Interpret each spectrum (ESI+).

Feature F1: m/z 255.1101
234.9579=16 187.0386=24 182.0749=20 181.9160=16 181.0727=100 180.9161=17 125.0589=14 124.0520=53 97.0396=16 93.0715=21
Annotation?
[M+H]+ of C10H14N4O4: dyphylline, Cn1c(=O)c2c(ncn2CC(O)CO)n(C)c1=O, or an isomer much like it. Class: Imidazopyrimidines. Eluted at 168 s.
Chance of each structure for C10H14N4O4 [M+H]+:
dyphylline, Cn1c(=O)c2c(ncn2CC(O)CO)n(C)c1=O: 43%
7-(3,3-dihydroxypropyl)-1,3-dimethylpurine-2,6-dione, Cn1c(=O)c2c(ncn2CCC(O)O)n(C)c1=O: 11%
not listed: 46%
Assigned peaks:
97.0396 C4H5N2O+
125.0589 C7H9O2+

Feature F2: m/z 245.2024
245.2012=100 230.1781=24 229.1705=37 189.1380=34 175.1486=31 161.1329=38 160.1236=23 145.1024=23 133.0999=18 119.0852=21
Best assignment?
C16H24N2, seen as [M+H]+; assigned to Xylometazoline, Cc1cc(C(C)(C)C)cc(C)c1CC1=NCCN1. Class: Benzene and substituted derivatives. Eluted at 216 s.
Chance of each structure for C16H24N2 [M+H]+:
Xylometazoline, Cc1cc(C(C)(C)C)cc(C)c1CC1=NCCN1: 93%
not listed: 7%
Assigned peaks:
119.0852 C9H11+
133.0999 C10H13+
145.1024 C11H13+
161.1329 C12H17+ (C4H8N2 lost)
175.1486 C13H19+ (C3H6N2 lost)
189.1380 C12H17N2+ (C4H8 lost)
229.1705 C15H21N2+ (CH4 lost)
245.2012 precursor

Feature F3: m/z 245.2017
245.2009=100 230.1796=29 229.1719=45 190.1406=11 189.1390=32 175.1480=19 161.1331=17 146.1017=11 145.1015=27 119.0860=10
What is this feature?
C16H24N2, seen as [M+H]+; assigned to Xylometazoline, Cc1cc(C(C)(C)C)cc(C)c1CC1=NCCN1. Class: Benzene and substituted derivatives. Eluted at 219 s.
Chance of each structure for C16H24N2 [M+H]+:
Xylometazoline, Cc1cc(C(C)(C)C)cc(C)c1CC1=NCCN1: 95%
not listed: 5%
Assigned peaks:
119.0860 C9H11+
145.1015 C11H13+
161.1331 C12H17+ (C4H8N2 lost)
175.1480 C13H19+ (C3H6N2 lost)
189.1390 C12H17N2+ (C4H8 lost)
229.1719 C15H21N2+ (CH4 lost)
245.2009 precursor

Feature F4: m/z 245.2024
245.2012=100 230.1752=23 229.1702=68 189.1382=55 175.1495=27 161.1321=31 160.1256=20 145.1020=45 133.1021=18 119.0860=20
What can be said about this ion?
C16H24N2, seen as [M+H]+; assigned to Xylometazoline, Cc1cc(C(C)(C)C)cc(C)c1CC1=NCCN1. Eluted at 224 s.
Chance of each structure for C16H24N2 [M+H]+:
Xylometazoline, Cc1cc(C(C)(C)C)cc(C)c1CC1=NCCN1: 96%
not listed: 4%
Assigned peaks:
119.0860 C9H11+
133.1021 C10H13+
145.1020 C11H13+
161.1321 C12H17+ (C4H8N2 lost)
175.1495 C13H19+ (C3H6N2 lost)
189.1382 C12H17N2+ (C4H8 lost)
229.1702 C15H21N2+ (CH4 lost)
245.2012 precursor

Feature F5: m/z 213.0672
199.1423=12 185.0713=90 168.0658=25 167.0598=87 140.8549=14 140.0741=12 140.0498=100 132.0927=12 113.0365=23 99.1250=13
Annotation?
Ion C12H9N2O2+, likely [M+H]+ of C12H8N2O2; structure open. Eluted at 236 s.
Chance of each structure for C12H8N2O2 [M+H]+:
9H-pyrido[3,4-b]indole-3-carboxylic acid, O=C(O)c1cc2c(cn1)[nH]c1ccccc12: 43%
9H-Pyrido[3,4-b]indole-1-carboxylic acid, O=C(O)c1nccc2c1[nH]c1ccccc12: 5%
not listed: 52%
Assigned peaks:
113.0365 C9H5+
140.0498 C10H6N+ (C2H3NO2 lost)
167.0598 C11H7N2+ (CH2O2 lost)
185.0713 C11H9N2O+ (CO lost)

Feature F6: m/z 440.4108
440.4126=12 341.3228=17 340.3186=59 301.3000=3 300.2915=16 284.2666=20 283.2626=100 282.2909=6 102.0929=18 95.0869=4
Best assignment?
Ion C27H54NO3+, likely [M+H]+ of C27H53NO3; structure open. Class: Fatty Acyls. Eluted at 357 s.
Chance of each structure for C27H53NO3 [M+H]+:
CCCCCCCCCCCCCCCC(=O)OCCN1C(C)(C)CC(O)CC1(C)C (in silico): 21%
not listed: 79%
Assigned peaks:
95.0869 C7H11+
102.0929 C5H12NO+
283.2626 C18H35O2+
300.2915 C18H38NO2+
340.3186 C21H42NO2+
440.4126 precursor

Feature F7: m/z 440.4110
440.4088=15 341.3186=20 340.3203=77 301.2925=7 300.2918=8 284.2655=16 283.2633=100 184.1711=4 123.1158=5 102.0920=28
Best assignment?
Ion C27H54NO3+, likely [M+H]+ of C27H53NO3; structure open. Eluted at 359 s.
Chance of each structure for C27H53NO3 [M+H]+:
CCCCCCCCCCCCCCCC(=O)OCCN1C(C)(C)CC(O)CC1(C)C (in silico): 21%
not listed: 79%
Assigned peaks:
102.0920 C5H12NO+
123.1158 C9H15+
184.1711 C11H22NO+
283.2633 C18H35O2+
300.2918 C18H38NO2+
340.3203 C21H42NO2+
341.3186 C25H41+ (C2H13NO3 lost)
440.4088 precursor

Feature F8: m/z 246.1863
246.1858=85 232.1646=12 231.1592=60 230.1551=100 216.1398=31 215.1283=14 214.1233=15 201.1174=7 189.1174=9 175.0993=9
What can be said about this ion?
Ion C16H24NO+, likely [M+H]+ of C16H23NO; structure open. Eluted at 387 s.
Chance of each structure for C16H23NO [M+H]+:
5,7-ditert-butyl-2-methyl-1,3-benzoxazole, Cc1nc2cc(C(C)(C)C)cc(C(C)(C)C)c2o1: 33%
6,8-ditert-butyl-2H-pyrano[2,3-c]pyridine, CC(C)(C)c1cc2c(c(C(C)(C)C)n1)OCC=C2: 4%
not listed: 63%
Assigned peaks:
216.1398 C14H18NO+ (C2H6 lost)
230.1551 C15H20NO+ (CH4 lost)
246.1858 precursor

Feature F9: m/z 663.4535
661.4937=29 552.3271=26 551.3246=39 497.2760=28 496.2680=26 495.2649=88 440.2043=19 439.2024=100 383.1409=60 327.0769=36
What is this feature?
Ion formula C42H64O4P+; adduct and structure open. Eluted at 457 s.
Chance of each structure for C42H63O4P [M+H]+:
Tris(2,4-di-tert-butylphenyl)phosphate, CC(C)(C)c1ccc(OP(=O)(Oc2ccc(C(C)(C)C)cc2C(C)(C)C)Oc2ccc(C(C)(C)C)cc2C(C)(C)C)c(C(C)(C)C)c1: 15%
not listed: 85%
Assigned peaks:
383.1409 C22H24O4P+
439.2024 C26H32O4P+
495.2649 C30H40O4P+
497.2760 C30H42O4P+
551.3246 C34H48O4P+

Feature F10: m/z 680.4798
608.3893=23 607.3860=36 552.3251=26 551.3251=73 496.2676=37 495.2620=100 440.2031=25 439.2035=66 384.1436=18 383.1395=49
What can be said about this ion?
Ion formula C42H67NO4P+; adduct and structure open. Class: Organic phosphoric acids and derivatives. Eluted at 464 s.
Assigned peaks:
383.1395 C22H24O4P+
439.2035 C26H32O4P+
495.2620 C30H40O4P+
551.3251 C34H48O4P+
552.3251 C33H47NO4P+
607.3860 C38H56O4P+ (C4H11N lost)
608.3893 C37H55NO4P+ (C5H12 lost)

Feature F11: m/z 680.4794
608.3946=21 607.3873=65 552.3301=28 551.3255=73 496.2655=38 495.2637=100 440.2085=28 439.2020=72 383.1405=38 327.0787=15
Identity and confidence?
Ion formula C42H67NO4P+; adduct and structure open. Class: Organic phosphoric acids and derivatives. Eluted at 471 s.
Assigned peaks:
383.1405 C22H24O4P+
439.2020 C26H32O4P+
495.2637 C30H40O4P+
551.3255 C34H48O4P+
607.3873 C38H56O4P+ (C4H11N lost)

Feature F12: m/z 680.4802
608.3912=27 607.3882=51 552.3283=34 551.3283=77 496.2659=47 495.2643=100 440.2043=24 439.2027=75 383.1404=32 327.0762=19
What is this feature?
Ion formula C42H67NO4P+; adduct and structure open. Class: Organic phosphoric acids and derivatives. Eluted at 472 s.
Assigned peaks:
383.1404 C22H24O4P+
439.2027 C26H32O4P+
495.2643 C30H40O4P+
551.3283 C34H48O4P+
552.3283 C33H47NO4P+
607.3882 C38H56O4P+ (C4H11N lost)
608.3912 C37H55NO4P+ (C5H12 lost)

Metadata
Mass spectrometer: maXis
Sample metadata: extract: methanol; run type: standard; dose: 10 µM
Data set: NIH Pharmacologically Active Library
